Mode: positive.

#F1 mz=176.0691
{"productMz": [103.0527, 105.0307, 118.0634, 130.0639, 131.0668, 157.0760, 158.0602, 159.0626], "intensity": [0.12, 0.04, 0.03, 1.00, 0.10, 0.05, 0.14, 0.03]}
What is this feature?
C10H10NO2+; most likely C10H9NO2 as [M+H]+. No structure assigned. Retention time: 1.6 min.
Peak assignments: m/z 103.0527 C8H7+ | m/z 130.0639 C9H8N+ | m/z 158.0602 C10H8NO+
Possible structures for C10H9NO2 [M+H]+ (probability): Indole-3-acetic acid, O=C(O)Cc1c[nH]c2ccccc12 (0.32) | Indole-2-acetic acid, O=C(O)Cc1cc2ccccc2[nH]1 (0.12) | none of these (0.56)

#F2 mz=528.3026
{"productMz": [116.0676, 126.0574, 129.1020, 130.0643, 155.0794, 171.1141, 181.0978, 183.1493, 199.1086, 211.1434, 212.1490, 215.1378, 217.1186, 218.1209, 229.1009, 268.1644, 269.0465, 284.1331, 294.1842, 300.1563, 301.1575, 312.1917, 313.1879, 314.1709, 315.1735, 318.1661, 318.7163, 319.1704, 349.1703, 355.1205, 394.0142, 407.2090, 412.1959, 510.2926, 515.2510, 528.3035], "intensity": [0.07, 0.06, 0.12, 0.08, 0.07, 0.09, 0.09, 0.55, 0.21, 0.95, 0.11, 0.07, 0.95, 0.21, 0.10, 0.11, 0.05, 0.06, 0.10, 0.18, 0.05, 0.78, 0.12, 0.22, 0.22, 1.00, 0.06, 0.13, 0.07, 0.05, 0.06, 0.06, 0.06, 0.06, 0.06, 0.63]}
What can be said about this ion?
C24H42N5O8+; most likely C24H41N5O8 as [M+H]+. No structure assigned. Retention time: 3.3 min.
Peak assignments: m/z 129.1020 C6H13N2O+ | m/z 130.0643 C9H8N+ | m/z 155.0794 C7H11N2O2+ | m/z 171.1141 C13H15+ | m/z 181.0978 C14H13+ | m/z 183.1493 C10H19N2O+ | m/z 199.1086 C14H15O+ | m/z 211.1434 C11H19N2O2+ | m/z 215.1378 C10H19N2O3+ | m/z 269.0465 C9H9N4O6+ | m/z 312.1917 C15H26N3O4+ | m/z 314.1709 C14H24N3O5+ | m/z 315.1735 C11H27N2O8+ | m/z 355.1205 C14H19N4O7+ | m/z 407.2090 C16H31N4O8+ | m/z 510.2926 C24H40N5O7+ | m/z 528.3035 C24H42N5O8+ (precursor)
Possible structures for C24H41N5O8 [M+H]+ (probability): CC(C)CC(NC(=O)C1CCCN1)C(=O)NC(C(=O)N1CCCC1C(=O)NC(C(=O)O)C(C)O)C(C)O (in silico) (0.13) | CCC(C)C(NC(=O)C1CCCN1)C(=O)NC(C(=O)N1CCCC1C(=O)NC(C(=O)O)C(C)O)C(C)O (in silico) (0.05) | none of these (0.82)

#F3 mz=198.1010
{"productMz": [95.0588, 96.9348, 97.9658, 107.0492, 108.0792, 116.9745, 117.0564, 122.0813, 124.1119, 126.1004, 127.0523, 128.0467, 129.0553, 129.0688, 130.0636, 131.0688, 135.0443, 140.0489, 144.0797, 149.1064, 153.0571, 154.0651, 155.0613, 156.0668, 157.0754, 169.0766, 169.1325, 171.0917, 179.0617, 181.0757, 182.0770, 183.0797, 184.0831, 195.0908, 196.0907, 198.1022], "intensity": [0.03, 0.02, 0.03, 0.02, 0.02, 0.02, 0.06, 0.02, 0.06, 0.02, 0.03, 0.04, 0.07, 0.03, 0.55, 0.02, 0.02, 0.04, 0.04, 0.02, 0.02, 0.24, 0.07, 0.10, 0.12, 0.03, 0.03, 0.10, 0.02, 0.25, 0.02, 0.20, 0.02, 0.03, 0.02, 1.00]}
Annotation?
C12H12N3+; most likely C12H11N3 as [M+H]+. No structure assigned. Retention time: 3.9 min.
Peak assignments: m/z 95.0588 C5H7N2+ | m/z 127.0523 C10H7+ | m/z 128.0467 C9H6N+ | m/z 129.0688 C10H9+ | m/z 130.0636 C9H8N+ | m/z 140.0489 C10H6N+ | m/z 144.0797 C10H10N+ | m/z 154.0651 C11H8N+ | m/z 157.0754 C10H9N2+ | m/z 171.0917 C11H11N2+ | m/z 181.0757 C12H9N2+ | m/z 198.1022 C12H12N3+ (precursor)
Possible structures for C12H11N3 [M+H]+ (probability): Trp-P-2, Cc1nc(N)cc2[nH]c3ccccc3c12 (0.30) | 1-methyl-9H-pyrido[3,4-b]indol-3-amine, Cc1nc(N)cc2c1[nH]c1ccccc12 (0.04) | Cc1[nH]cnc1-c1c[nH]c2ccccc12 (in silico) (0.03) | none of these (0.63)

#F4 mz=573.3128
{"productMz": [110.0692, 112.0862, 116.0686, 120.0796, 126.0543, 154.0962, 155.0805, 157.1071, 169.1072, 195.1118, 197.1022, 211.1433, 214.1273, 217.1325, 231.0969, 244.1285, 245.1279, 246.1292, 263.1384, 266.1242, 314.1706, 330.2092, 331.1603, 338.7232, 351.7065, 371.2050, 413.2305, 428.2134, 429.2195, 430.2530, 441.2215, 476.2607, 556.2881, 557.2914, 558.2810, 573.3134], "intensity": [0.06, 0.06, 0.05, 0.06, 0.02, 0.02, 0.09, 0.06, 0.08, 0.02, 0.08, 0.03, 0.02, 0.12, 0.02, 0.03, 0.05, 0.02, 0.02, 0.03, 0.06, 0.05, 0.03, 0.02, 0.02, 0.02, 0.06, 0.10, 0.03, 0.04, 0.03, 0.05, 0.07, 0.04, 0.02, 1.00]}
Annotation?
C27H41N8O6+; most likely C27H40N8O6 as [M+H]+. No structure assigned. Likely class: Polypeptides. Retention time: 4.0 min.
Peak assignments: m/z 110.0692 C5H8N3+ | m/z 112.0862 C5H10N3+ | m/z 120.0796 C8H10N+ | m/z 126.0543 C6H8NO2+ | m/z 154.0962 C7H12N3O+ | m/z 155.0805 C7H11N2O2+ | m/z 157.1071 C6H13N4O+ | m/z 169.1072 C7H13N4O+ | m/z 195.1118 C10H15N2O2+ | m/z 211.1433 C11H19N2O2+ | m/z 214.1273 C8H16N5O2+ | m/z 217.1325 C13H17N2O+ | m/z 476.2607 C22H34N7O5+ | m/z 556.2881 C27H38N7O6+ | m/z 573.3134 C27H41N8O6+ (precursor)
Possible structures for C27H40N8O6 [M+H]+ (probability): NC(N)=NCCCC(N)C(=O)NCC(=O)N1CCCC1C(=O)NC(Cc1ccccc1)C(=O)N1CCCC1C(=O)O (0.10) | none of these (0.90)

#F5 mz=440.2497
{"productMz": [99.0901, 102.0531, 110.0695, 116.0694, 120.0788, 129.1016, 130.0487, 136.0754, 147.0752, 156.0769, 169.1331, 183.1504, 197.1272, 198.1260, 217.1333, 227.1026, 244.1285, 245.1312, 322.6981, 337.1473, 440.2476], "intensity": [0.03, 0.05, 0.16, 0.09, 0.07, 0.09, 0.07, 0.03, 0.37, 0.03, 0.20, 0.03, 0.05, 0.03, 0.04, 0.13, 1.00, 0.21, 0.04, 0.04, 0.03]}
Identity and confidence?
C20H34N5O6+; most likely C20H33N5O6 as [M+H]+. No structure assigned. Retention time: 4.5 min.
Peak assignments: m/z 102.0531 C4H8NO2+ | m/z 110.0695 C5H8N3+ | m/z 116.0694 C5H10NO2+ | m/z 120.0788 C8H10N+ | m/z 129.1016 C6H13N2O+ | m/z 130.0487 C5H8NO3+ | m/z 147.0752 C5H11N2O3+ | m/z 169.1331 C9H17N2O+ | m/z 197.1272 C10H17N2O2+ | m/z 440.2476 C20H34N5O6+ (precursor)
Possible structures for C20H33N5O6 [M+H]+ (probability): CC(C)C(NC(=O)C1CCCN1)C(=O)N1CCCC1C(=O)NC(CCC(N)=O)C(=O)O (in silico) (0.16) | none of these (0.84)

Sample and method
Organism: Photorhabdus
Acquired on: impact
Preparation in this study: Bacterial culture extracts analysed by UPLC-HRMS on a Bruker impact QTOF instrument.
Data set: Xenorhabdus Photorhabdus GoetheUni
Tags: Xenorhabdus, Photorhabus
